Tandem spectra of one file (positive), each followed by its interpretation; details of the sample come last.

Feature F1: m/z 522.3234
107.086 21 C8H11+
109.099 17
126.021 37
135.117 32 C10H15+
145.102 43 C11H13+
147.115 44 C11H15+
148.002 28
149.132 32 C11H17+
159.116 32 C12H15+
161.134 70 C12H17+
163.149 30 C12H19+
173.132 34 C13H17+
175.149 44 C13H19+
184.072 37
185.133 22 C14H17+
187.148 35 C14H19+
189.164 31 C14H21+
199.149 32 C15H19+
201.164 100 C15H21+
205.158 18
213.164 36 C16H21+
215.178 90 C16H23+
227.178 18 C17H23+
241.197 19
243.208 22
248.092 25 C13H14NO4+
250.113 40
255.209 46 C19H27+
257.225 26 C19H29+
283.239 24 C21H31+
381.315 51
486.268 17
504.314 20 C29H46NO4S+ loss of H2O
505.307 20
506.325 62
507.333 17
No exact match. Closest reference: a known compound, CC(CCC(O)C(C)C(=O)O)C1CCC2C3C(O)CC4CC(O)CCC4(C)C3CCC12C ([M+H-2H2O]+ 415.3207), shifted by +107.0041 (+C2H5NO2S). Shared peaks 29, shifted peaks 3. Ion formula C29H48NO5S+. Treat the relationship as a lead only. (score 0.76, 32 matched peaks). RT 5.3 min.

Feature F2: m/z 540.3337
109.100 7
119.085 8 C9H11+
126.022 30 C2H8NO3S+
131.086 9
143.086 7
145.101 32 C11H13+
147.117 9 C11H15+
157.100 13 C12H13+
159.117 30 C12H15+
161.134 9
171.116 13 C13H15+
173.132 10 C13H17+
185.133 12 C14H17+
187.149 7 C14H19+
197.131 7 C15H17+
199.148 20 C15H19+
213.163 26 C16H21+
215.178 8 C16H23+
222.078 8
225.161 7
227.179 26 C17H23+
239.181 7
241.195 27 C18H25+
250.110 27 C10H20NO4S+
253.194 31 C19H25+
254.199 8
255.208 16 C19H27+
269.187 12 C19H25O+
281.223 12
351.304 7 C26H39+
361.289 8
379.298 60 C27H39O+
380.301 21
504.313 100 C29H46NO4S+ loss of 2 H2O
505.316 32
506.317 11
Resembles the [M+H-H2O]+ spectrum of Taurocholic acid (CC(CCC(O)=NCCS(=O)(=O)O)C1CCC2C3C(O)CC4CC(O)CCC4(C)C3CC(O)C12C, m/z 498.2884); the precursor differs by +C3H6. (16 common, 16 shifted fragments) Ion formula C29H50NO6S+. Treat the relationship as a lead only. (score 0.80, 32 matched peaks). RT 4.8 min.

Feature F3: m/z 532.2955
110.063 5
120.063 20
138.050 5
140.071 6 C7H10NO2+
143.117 9 C7H15N2O+
155.075 6
171.108 10
173.020 7 C5H5N2O5+
173.091 62
183.069 5
183.120 6
185.164 100 C10H21N2O+
186.167 16
187.116 7
197.107 5 C13H13N2+
201.049 5
201.086 67 C8H13N2O4+
202.072 10
203.086 5 C16H11+
213.046 6
213.085 25
213.158 88
214.166 8 C9H20N5O+
215.123 5
231.040 5 C11H7N2O4+
231.100 40
232.111 7 C17H14N+
249.108 14 C9H17N2O6+
284.121 5
284.203 13 C19H26NO+
302.124 13 C13H20NO7+
303.134 5
320.142 9
321.140 5 C11H21N4O7+
346.121 9 C13H20N3O8+
413.238 8 C19H33N4O6+
C23H42N5O9+; most likely C23H41N5O9 as [M+H]+. No structure assigned. RT 1.5 min.

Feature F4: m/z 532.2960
102.055 8 C4H8NO2+
120.064 9
155.082 6 C7H11N2O2+
171.113 9 C8H15N2O2+
173.092 48 C7H13N2O3+
185.165 100 C10H21N2O+
186.167 12
201.087 69 C8H13N2O4+
202.085 7 C12H12NO2+
213.086 19 C9H13N2O4+
213.159 71 C11H21N2O2+
214.164 5
231.097 42 C9H15N2O5+
232.100 7
249.107 7 C9H17N2O6+
284.195 15
300.153 6
302.133 17
320.145 7 C12H22N3O7+
C23H42N5O9+; most likely C23H41N5O9 as [M+H]+. No structure assigned. Likely class: Carboxylic acids and derivatives. RT 2.3 min.

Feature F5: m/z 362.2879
95.086 9 C7H11+
105.071 18 C8H9+
107.084 25 C8H11+
109.103 88 C8H13+
110.102 6
117.071 7 C9H9+
119.083 11
121.097 7
123.082 8 C8H11O+
125.096 36 C8H13O+
133.102 18 C10H13+
135.080 8 C9H11O+
135.114 11
137.095 11 C9H13O+
145.100 15 C11H13+
147.116 6 C11H15+
149.133 26 C11H17+
151.111 12 C10H15O+
155.106 54 C9H15O2+
157.102 6 C12H13+
159.122 20
161.131 8 C12H17+
163.106 10
171.106 9
173.080 8 C8H13O4+
173.118 100 C9H17O3+
174.120 10
177.129 12
179.139 11
195.138 18 C12H19O2+
203.124 10
221.159 6
259.199 10
261.108 6
277.214 41 C18H29O2+ loss of CH11NO3
278.218 13
Ion C19H40NO5+; neutral C19H36O5, RDBE 2; structure open. RT 5.0 min.

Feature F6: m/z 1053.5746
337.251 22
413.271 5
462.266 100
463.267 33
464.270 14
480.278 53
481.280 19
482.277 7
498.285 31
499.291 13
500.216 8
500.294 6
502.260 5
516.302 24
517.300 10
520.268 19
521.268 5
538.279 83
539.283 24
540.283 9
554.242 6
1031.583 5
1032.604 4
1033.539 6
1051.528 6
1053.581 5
Ion formula C52H90N2NaO14S2+; adduct and structure open. Likely class: Steroids and steroid derivatives. RT 4.2 min.

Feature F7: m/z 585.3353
112.088 7 C5H10N3+
157.111 7
169.139 5
183.112 4 C9H15N2O2+
185.093 6 C8H13N2O3+
197.130 8 C10H17N2O2+
211.154 32
215.138 22
226.116 5
228.180 7
229.156 7
239.153 6
255.191 5
256.171 10
273.202 4 C11H25N6O2+
282.192 14
295.136 4
299.215 21 C8H27N8O4+
330.166 4 C14H24N3O6+
354.178 24 C15H24N5O5+
371.201 100
372.201 18
486.266 13 C20H36N7O7+ loss of C5H9NO
568.305 8 C25H42N7O8+ loss of NH3
585.336 67 C25H45N8O8+ (precursor)
C25H45N8O8+; most likely C25H44N8O8 as [M+H]+. No structure assigned. Likely class: Polypeptides. RT 3.5 min.
Chance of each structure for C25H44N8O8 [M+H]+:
CC(C)C(NC(=O)C1CCCN1C(=O)C(CC(=O)O)NC(=O)C(NC(=O)C(N)CCCNC(=N)N)C(C)C)C(=O)O (in silico) 0.17
something else 0.83

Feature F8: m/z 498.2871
126.022 100 C2H8NO3S+
147.119 24 C8H19S+
155.085 18 C12H11+
157.105 34 C9H17S+
159.117 21 C12H15+
169.134 17
183.117 26 C14H15+
185.099 18 C10H17OS+
185.131 27 C14H17+
197.130 43
199.150 44
201.126 72 C14H17O+
208.061 66
209.131 43 C16H17+
210.137 20
211.148 30 C16H19+
213.164 42 C16H21+
215.138 35
215.178 19 C16H23+
223.150 31
225.163 24 C17H21+
227.142 54 C16H19O+
227.176 27
237.158 19
295.205 18
319.240 47 C24H31+
335.235 40 C24H31O+
336.240 18
337.253 71
338.259 24
353.233 18
460.245 26
461.252 19
462.268 53 C26H40NO4S+ loss of 2 H2O
463.260 20
478.261 20
Ion formula C26H44NO6S+; adduct and structure open. Likely class: Steroids and steroid derivatives. RT 3.8 min.

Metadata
Source given for the study: animalia
MS platform: maXis
Preparation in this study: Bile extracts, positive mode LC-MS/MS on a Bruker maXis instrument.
Method: positive mode LC-MS/MS, maXis
Material: bile
Title: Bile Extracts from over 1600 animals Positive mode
Tags: Bile Acids, Animals, Bile Salts
Repository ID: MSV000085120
